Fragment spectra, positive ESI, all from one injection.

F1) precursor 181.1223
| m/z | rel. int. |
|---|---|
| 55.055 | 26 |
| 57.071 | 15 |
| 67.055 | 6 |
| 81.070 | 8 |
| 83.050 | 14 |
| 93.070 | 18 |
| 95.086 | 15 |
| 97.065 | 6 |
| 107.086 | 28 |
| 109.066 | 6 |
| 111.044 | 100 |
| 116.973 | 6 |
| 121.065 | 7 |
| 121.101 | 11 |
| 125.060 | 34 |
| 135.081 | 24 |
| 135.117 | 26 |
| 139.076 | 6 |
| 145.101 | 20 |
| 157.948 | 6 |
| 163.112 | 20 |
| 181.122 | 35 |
C11H17O2+; most likely C11H16O2 as [M+H]+. No structure assigned. tR 7.3 min.
Assigned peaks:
181.122: precursor
163.112: C11H15O+ (H2O lost)
145.101: C11H13+ (2 H2O lost)
139.076: C8H11O2+ (C3H6 lost)
135.117: C10H15+ (CH2O2 lost)
135.081: C9H11O+ (C2H6O lost)
125.060: C7H9O2+ (C4H8 lost)
121.101: C9H13+ (C2H4O2 lost)
121.065: C8H9O+ (C3H8O lost)
111.044: C6H7O2+ (C5H10 lost)
109.066: C7H9O+ (C4H8O lost)
107.086: C8H11+ (C3H6O2 lost)
97.065: C6H9O+ (C5H8O lost)
95.086: C7H11+ (C4H6O2 lost)
93.070: C7H9+ (C4H8O2 lost)
83.050: C5H7O+ (C6H10O lost)
81.070: C6H9+
67.055: C5H7+
57.071: C4H9+
55.055: C4H7+

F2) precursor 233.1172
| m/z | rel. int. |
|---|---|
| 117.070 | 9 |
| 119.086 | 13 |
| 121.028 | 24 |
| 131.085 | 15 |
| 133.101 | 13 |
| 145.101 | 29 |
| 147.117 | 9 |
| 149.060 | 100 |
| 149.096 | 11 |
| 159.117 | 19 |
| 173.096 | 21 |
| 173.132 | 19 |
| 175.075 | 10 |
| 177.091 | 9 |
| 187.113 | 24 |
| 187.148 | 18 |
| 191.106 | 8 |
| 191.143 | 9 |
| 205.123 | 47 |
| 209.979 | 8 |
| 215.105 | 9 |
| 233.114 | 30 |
The ion is C14H17O3+. Class: Organooxygen compounds. tR 7.4 min.
Assigned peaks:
205.123: C13H17O2+ (CO lost)
191.106: C12H15O2+ (C2H2O lost)
187.113: C13H15O+ (CH2O2 lost)
177.091: C11H13O2+ (C3H4O lost)
175.075: C11H11O2+ (C3H6O lost)
173.096: C12H13O+ (C2H4O2 lost)
159.117: C12H15+ (C2H2O3 lost)
149.096: C10H13O+ (C4H4O2 lost)
149.060: C9H9O2+ (C5H8O lost)
147.117: C11H15+ (C3H2O3 lost)
145.101: C11H13+ (C3H4O3 lost)
133.101: C10H13+
131.085: C10H11+
121.028: C7H5O2+
119.086: C9H11+
117.070: C9H9+

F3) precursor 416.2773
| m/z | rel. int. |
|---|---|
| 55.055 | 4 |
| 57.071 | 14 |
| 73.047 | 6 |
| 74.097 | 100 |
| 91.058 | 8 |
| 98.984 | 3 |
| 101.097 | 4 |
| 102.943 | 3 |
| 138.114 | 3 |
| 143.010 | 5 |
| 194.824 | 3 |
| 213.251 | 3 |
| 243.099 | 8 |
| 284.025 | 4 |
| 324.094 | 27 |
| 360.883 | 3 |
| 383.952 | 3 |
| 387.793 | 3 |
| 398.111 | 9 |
The ion is C18H43NO7P+. Class: Organic phosphoric acids and derivatives. tR 7.4 min.
Assigned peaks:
243.099: C8H20O6P+
143.010: C2H8O5P+
101.097: C6H13O+
57.071: C4H9+
55.055: C4H7+

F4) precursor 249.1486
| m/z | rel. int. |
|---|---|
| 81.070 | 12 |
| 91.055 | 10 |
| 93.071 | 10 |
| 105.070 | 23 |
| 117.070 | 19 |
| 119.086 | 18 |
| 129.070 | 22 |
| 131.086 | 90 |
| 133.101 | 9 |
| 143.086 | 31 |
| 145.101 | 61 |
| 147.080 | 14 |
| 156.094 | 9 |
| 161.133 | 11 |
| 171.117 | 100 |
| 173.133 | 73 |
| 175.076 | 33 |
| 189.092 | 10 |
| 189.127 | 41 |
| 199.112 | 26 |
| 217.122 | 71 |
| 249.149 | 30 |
C15H21O3+; most likely C15H20O3 as [M+H]+. No structure assigned. tR 7.4 min.
Assigned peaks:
249.149: precursor
217.122: C14H17O2+ (CH4O lost)
199.112: C14H15O+ (CH6O2 lost)
189.127: C13H17O+ (C2H4O2 lost)
189.092: C12H13O2+ (C3H8O lost)
175.076: C11H11O2+ (C4H10O lost)
173.133: C13H17+ (C2H4O3 lost)
171.117: C13H15+ (C2H6O3 lost)
161.133: C12H17+ (C3H4O3 lost)
147.080: C10H11O+
145.101: C11H13+
143.086: C11H11+
133.101: C10H13+
131.086: C10H11+
129.070: C10H9+
119.086: C9H11+
117.070: C9H9+
105.070: C8H9+
93.071: C7H9+
91.055: C7H7+
81.070: C6H9+

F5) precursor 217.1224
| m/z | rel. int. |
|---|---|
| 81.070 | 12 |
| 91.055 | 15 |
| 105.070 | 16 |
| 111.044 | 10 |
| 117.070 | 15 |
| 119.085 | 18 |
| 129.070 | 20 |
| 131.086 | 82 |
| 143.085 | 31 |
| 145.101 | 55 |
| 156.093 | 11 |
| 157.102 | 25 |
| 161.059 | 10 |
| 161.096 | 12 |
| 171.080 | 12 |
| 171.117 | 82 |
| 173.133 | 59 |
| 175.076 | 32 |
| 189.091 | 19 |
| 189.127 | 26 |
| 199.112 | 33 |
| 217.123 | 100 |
The ion is C14H17O2+. May be an in-source fragment of F4. tR 7.5 min.
Assigned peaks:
217.123: precursor
199.112: C14H15O+ (H2O lost)
189.127: C13H17O+ (CO lost)
189.091: C12H13O2+ (C2H4 lost)
175.076: C11H11O2+ (C3H6 lost)
173.133: C13H17+ (CO2 lost)
171.117: C13H15+ (CH2O2 lost)
171.080: C12H11O+ (C2H6O lost)
161.096: C11H13O+ (C3H4O lost)
161.059: C10H9O2+ (C4H8 lost)
157.102: C12H13+ (C2H4O2 lost)
156.093: C12H12+•
145.101: C11H13+ (C3H4O2 lost)
143.085: C11H11+ (C3H6O2 lost)
131.086: C10H11+ (C4H6O2 lost)
129.070: C10H9+ (C4H8O2 lost)
119.085: C9H11+ (C5H6O2 lost)
117.070: C9H9+
111.044: C6H7O2+
105.070: C8H9+
91.055: C7H7+
81.070: C6H9+

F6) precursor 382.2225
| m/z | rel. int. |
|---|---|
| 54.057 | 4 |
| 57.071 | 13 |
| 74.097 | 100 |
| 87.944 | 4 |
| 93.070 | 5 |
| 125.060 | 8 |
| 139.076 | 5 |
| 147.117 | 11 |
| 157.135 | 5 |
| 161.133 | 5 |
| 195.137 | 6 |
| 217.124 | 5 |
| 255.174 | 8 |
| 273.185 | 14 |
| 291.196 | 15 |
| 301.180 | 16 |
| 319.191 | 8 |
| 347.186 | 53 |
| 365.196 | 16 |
The ion is C20H32NO6+. tR 7.5 min.
Assigned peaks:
365.196: C20H29O6+ (NH3 lost)
347.186: C20H27O5+ (H2O + NH3 lost)
319.191: C19H27O4+ (CH5NO2 lost)
301.180: C19H25O3+ (CH7NO3 lost)
291.196: C18H27O3+ (C2H5NO3 lost)
217.124: C14H17O2+
161.133: C12H17+
147.117: C11H15+
139.076: C8H11O2+
125.060: C7H9O2+
93.070: C7H9+
57.071: C4H9+

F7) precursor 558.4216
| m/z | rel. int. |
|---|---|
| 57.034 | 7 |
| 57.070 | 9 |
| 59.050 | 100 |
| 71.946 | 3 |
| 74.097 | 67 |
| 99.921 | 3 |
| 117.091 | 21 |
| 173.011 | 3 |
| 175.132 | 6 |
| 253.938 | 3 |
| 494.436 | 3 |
The ion is C27H60NO10+. Class: Organooxygen compounds. tR 7.6 min.
Assigned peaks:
117.091: C6H13O2+
59.050: C3H7O+
57.070: C4H9+
57.034: C3H5O+

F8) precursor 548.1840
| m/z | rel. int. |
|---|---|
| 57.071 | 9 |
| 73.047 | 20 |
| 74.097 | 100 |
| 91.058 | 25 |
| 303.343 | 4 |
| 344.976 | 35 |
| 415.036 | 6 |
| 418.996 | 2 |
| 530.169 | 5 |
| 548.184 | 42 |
Unknown. tR 7.6 min.

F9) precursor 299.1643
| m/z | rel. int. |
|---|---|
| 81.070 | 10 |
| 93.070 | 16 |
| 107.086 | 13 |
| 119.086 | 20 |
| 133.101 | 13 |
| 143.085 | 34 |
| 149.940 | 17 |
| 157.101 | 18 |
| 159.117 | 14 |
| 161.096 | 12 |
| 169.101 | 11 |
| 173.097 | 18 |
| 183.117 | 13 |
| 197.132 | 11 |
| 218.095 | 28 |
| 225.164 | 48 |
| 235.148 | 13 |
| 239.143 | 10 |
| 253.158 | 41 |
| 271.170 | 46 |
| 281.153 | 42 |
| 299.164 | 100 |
The ion is C19H23O3+. tR 7.6 min.
Assigned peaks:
299.164: precursor
271.170: C18H23O2+ (CO lost)
239.143: C17H19O+ (C2H4O2 lost)
235.148: C18H19+ (CH2O2 + H2O lost)
225.164: C17H21+ (C2H2O3 lost)
218.095: C13H14O3+•
183.117: C14H15+
173.097: C12H13O+
169.101: C13H13+
161.096: C11H13O+
159.117: C12H15+
157.101: C12H13+
143.085: C11H11+
133.101: C10H13+
119.086: C9H11+
107.086: C8H11+
93.070: C7H9+
81.070: C6H9+

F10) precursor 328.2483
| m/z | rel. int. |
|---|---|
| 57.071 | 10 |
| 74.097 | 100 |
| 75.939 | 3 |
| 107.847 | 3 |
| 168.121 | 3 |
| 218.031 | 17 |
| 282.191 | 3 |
The ion is C18H34NO4+. tR 7.7 min.
Assigned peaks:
74.097: C4H12N+
57.071: C4H9+

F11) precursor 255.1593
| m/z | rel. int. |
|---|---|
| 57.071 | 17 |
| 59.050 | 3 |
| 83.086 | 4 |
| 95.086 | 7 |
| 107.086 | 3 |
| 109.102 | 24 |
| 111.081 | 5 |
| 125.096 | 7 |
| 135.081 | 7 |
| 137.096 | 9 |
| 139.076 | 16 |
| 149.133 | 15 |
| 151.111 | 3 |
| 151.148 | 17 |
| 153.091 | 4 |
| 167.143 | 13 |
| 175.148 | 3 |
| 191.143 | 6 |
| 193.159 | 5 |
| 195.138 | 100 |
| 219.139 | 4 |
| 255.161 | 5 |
C14H23O4+; most likely C14H22O4 as [M+H]+. No structure assigned. tR 7.7 min.
Assigned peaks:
255.161: precursor
195.138: C12H19O2+ (C2H4O2 lost)
193.159: C13H21O+ (CH2O3 lost)
191.143: C13H19O+ (CH2O2 + H2O lost)
167.143: C11H19O+ (C3H4O3 lost)
151.148: C11H19+
149.133: C11H17+
139.076: C8H11O2+
137.096: C9H13O+
135.081: C9H11O+
125.096: C8H13O+
111.081: C7H11O+
109.102: C8H13+
95.086: C7H11+
57.071: C4H9+

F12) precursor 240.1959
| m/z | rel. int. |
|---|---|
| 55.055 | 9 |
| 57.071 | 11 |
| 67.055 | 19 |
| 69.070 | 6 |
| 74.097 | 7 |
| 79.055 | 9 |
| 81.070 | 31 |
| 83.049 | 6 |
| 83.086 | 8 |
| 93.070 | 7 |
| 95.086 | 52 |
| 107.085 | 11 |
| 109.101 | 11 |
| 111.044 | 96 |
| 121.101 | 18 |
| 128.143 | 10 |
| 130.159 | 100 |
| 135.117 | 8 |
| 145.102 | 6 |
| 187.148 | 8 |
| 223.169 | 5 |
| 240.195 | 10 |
The ion is C14H26NO2+. tR 7.9 min.
Assigned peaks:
240.195: precursor
223.169: C14H23O2+ (NH3 lost)
187.148: C14H19+ (2 H2O + NH3 lost)
145.102: C11H13+ (C3H13NO2 lost)
135.117: C10H15+
121.101: C9H13+
111.044: C6H7O2+
109.101: C8H13+
107.085: C8H11+
95.086: C7H11+
93.070: C7H9+
83.086: C6H11+
83.049: C5H7O+
81.070: C6H9+
79.055: C6H7+
69.070: C5H9+
67.055: C5H7+
57.071: C4H9+
55.055: C4H7+

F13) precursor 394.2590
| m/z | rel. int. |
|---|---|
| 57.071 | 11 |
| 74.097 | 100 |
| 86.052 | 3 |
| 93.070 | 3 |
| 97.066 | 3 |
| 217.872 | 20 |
The ion is C22H36NO5+. tR 8.0 min.
Assigned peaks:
74.097: C4H12N+
57.071: C4H9+

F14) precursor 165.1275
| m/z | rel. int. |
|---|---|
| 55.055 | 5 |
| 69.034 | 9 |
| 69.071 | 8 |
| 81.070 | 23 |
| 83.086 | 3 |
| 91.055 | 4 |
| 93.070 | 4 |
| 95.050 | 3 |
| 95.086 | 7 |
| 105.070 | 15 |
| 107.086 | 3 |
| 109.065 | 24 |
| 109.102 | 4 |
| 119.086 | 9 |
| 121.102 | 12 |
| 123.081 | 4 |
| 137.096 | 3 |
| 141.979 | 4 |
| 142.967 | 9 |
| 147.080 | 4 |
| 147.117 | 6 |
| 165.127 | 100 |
The ion is C11H17O+. tR 8.0 min.
Assigned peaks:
165.127: precursor
147.117: C11H15+ (H2O lost)
137.096: C9H13O+ (C2H4 lost)
123.081: C8H11O+ (C3H6 lost)
121.102: C9H13+ (C2H4O lost)
119.086: C9H11+ (C2H6O lost)
109.102: C8H13+ (C3H4O lost)
109.065: C7H9O+ (C4H8 lost)
107.086: C8H11+ (C3H6O lost)
105.070: C8H9+ (C3H8O lost)
95.086: C7H11+ (C4H6O lost)
95.050: C6H7O+ (C5H10 lost)
93.070: C7H9+ (C4H8O lost)
91.055: C7H7+ (C4H10O lost)
83.086: C6H11+ (C5H6O lost)
81.070: C6H9+ (C5H8O lost)
69.071: C5H9+ (C6H8O lost)
69.034: C4H5O+ (C7H12 lost)
55.055: C4H7+

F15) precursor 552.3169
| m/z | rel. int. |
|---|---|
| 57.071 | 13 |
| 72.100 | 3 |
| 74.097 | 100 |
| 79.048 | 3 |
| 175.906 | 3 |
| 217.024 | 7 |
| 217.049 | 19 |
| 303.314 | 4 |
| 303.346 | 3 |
Unassigned. tR 8.0 min.

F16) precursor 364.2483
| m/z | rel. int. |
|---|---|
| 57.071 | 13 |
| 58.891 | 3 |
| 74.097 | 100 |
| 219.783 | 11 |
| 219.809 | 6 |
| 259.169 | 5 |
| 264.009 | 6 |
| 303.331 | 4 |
The ion is C21H34NO4+. tR 8.2 min.
Assigned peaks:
74.097: C4H12N+
57.071: C4H9+

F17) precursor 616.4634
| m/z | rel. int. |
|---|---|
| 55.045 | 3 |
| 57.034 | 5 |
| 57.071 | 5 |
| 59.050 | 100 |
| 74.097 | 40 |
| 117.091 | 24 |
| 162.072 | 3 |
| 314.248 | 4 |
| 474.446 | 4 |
The ion is C30H66NO11+. Class: Organooxygen compounds. tR 8.2 min.
Assigned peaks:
117.091: C6H13O2+
59.050: C3H7O+
57.071: C4H9+
57.034: C3H5O+

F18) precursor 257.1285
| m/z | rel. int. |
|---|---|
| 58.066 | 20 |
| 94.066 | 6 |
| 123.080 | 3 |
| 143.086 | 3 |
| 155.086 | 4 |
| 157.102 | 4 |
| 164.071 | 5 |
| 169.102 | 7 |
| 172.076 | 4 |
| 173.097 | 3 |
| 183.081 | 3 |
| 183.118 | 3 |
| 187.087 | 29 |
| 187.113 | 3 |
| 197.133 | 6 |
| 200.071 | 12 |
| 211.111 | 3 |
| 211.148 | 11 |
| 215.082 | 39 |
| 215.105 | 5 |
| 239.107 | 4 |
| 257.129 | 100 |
The ion is C15H17N2O2+. tR 8.3 min.
Assigned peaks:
257.129: precursor
215.082: C12H11N2O2+ (C3H6 lost)
200.071: C12H10NO2+ (C3H7N lost)
187.113: C13H15O+ (C2H2N2O lost)
187.087: C11H11N2O+ (C4H6O lost)
183.118: C14H15+ (CH2N2O2 lost)
183.081: C13H11O+ (C2H6N2O lost)
173.097: C12H13O+ (C3H4N2O lost)
172.076: C11H10NO+ (C4H7NO lost)
169.102: C13H13+ (C2H4N2O2 lost)
164.071: C9H10NO2+ (C6H7N lost)
157.102: C12H13+
155.086: C12H11+
143.086: C11H11+
123.080: C8H11O+
94.066: C6H8N+
58.066: C3H8N+

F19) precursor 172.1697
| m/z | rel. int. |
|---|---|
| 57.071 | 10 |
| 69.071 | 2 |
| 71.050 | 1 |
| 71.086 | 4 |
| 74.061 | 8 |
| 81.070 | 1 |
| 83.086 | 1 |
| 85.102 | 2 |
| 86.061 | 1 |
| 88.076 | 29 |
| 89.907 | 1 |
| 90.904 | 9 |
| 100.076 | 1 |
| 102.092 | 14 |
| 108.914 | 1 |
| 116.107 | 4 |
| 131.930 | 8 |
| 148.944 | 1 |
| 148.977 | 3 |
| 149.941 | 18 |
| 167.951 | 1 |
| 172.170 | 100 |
C10H22NO+; most likely C10H21NO as [M+H]+. No structure assigned. tR 8.3 min.
Candidates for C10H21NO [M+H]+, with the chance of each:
Decanamide, CCCCCCCCCC(N)=O 49%
something else 51%
Assigned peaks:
172.170: precursor
116.107: C6H14NO+ (C4H8 lost)
102.092: C5H12NO+ (C5H10 lost)
88.076: C4H10NO+ (C6H12 lost)
85.102: C6H13+ (C4H9NO lost)
74.061: C3H8NO+ (C7H14 lost)
71.086: C5H11+
71.050: C4H7O+
69.071: C5H9+
57.071: C4H9+

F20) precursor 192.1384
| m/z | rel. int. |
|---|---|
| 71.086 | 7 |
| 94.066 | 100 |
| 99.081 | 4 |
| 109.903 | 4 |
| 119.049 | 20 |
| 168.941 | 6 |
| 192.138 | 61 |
C12H18NO+; most likely C12H17NO as [M+H]+. No structure assigned. Class: Benzene and substituted derivatives. tR 8.3 min.
Candidates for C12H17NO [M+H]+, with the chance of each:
3-methyl-N-phenylpentanamide, CCC(C)CC(=O)Nc1ccccc1 10%
N-phenylhexanamide, CCCCCC(=O)Nc1ccccc1 8%
something else 82%
Assigned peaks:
192.138: precursor
119.049: C8H7O+ (C4H11N lost)
99.081: C6H11O+ (C6H7N lost)
94.066: C6H8N+ (C6H10O lost)
71.086: C5H11+

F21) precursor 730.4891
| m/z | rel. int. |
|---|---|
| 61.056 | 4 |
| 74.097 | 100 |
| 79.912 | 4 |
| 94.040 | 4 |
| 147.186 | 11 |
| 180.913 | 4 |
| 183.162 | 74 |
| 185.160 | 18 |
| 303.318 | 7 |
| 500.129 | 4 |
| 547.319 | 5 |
Unassigned. tR 8.3 min.

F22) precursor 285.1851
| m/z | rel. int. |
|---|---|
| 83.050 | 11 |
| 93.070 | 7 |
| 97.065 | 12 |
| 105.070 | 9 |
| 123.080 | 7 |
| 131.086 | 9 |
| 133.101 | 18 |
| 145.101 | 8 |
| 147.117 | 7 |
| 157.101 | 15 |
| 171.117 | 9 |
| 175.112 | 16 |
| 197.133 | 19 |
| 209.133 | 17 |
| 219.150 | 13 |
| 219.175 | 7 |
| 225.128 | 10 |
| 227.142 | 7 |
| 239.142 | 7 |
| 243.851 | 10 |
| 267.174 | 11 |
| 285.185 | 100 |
The ion is C19H25O2+. tR 8.4 min.
Candidates, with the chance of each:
Androsta-4,6-diene-3,17-dione, CC12CCC3C(C=CC4=CC(=O)CCC43C)C1CCC2=O as [M+H]+ 25%
6beta-hydroxyandrost-4-ene-3,17-dione, CC12CCC3C(CC(O)C4=CC(=O)CCC43C)C1CCC2=O as [M+H-H2O]+ 4%
CC12CCC3C4(C)CCC(=O)C=C4CCC3(O)C1CCC2=O as [M+H-H2O]+ 3%
something else 68%
Assigned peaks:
285.185: precursor
225.128: C16H17O+ (C3H8O lost)
219.175: C15H23O+ (C4H2O lost)
209.133: C16H17+ (C3H8O2 lost)
197.133: C15H17+ (C4H8O2 lost)
175.112: C12H15O+
171.117: C13H15+
157.101: C12H13+
147.117: C11H15+
145.101: C11H13+
133.101: C10H13+
131.086: C10H11+
123.080: C8H11O+
105.070: C8H9+
97.065: C6H9O+
93.070: C7H9+
83.050: C5H7O+

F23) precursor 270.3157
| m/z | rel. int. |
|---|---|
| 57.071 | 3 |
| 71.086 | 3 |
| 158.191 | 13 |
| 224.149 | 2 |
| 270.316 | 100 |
The ion is C18H40N+. Class: Organonitrogen compounds. tR 8.4 min.
Assigned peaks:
270.316: precursor
158.191: C10H24N+
71.086: C5H11+
57.071: C4H9+

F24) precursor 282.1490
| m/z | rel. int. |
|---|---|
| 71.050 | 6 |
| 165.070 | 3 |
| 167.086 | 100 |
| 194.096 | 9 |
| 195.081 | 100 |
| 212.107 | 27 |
C18H20NO2+; most likely C18H19NO2 as [M+H]+. No structure assigned. tR 8.5 min.
Candidates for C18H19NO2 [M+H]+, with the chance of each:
CCCC(=O)NC(C(=O)c1ccccc1)c1ccccc1 (in silico) 7%
2-methyl-N-(2-oxo-1,2-diphenylethyl)propanamide, CC(C)C(=O)NC(C(=O)c1ccccc1)c1ccccc1 5%
something else 88%
Assigned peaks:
212.107: C14H14NO+ (C4H6O lost)
195.081: C14H11O+ (C4H9NO lost)
194.096: C14H12N+ (C4H8O2 lost)
167.086: C13H11+
71.050: C4H7O+

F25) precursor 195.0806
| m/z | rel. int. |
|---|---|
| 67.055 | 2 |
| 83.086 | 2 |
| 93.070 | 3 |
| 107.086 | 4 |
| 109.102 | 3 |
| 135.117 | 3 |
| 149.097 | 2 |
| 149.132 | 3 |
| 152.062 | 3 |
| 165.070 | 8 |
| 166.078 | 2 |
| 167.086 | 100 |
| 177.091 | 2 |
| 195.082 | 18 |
The ion is C14H11O+. Co-elutes with F24, which gives this ion as a fragment: possibly formed in the source. tR 8.5 min.
Assigned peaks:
195.082: precursor
167.086: C13H11+ (CO lost)
165.070: C13H9+ (CH2O lost)

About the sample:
Source given for the study: environmental samples
Mass spectrometer: Q Exactive
Sample metadata: setting: shipboard incubation experiment; method: LC-MS/MS positive mode, Q Exactive; material: seawater dissolved organic matter (PPL extract)
Dataset: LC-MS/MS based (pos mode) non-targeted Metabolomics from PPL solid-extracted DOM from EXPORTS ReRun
Keywords: dom, EXPORTS, Marine Metabolomics
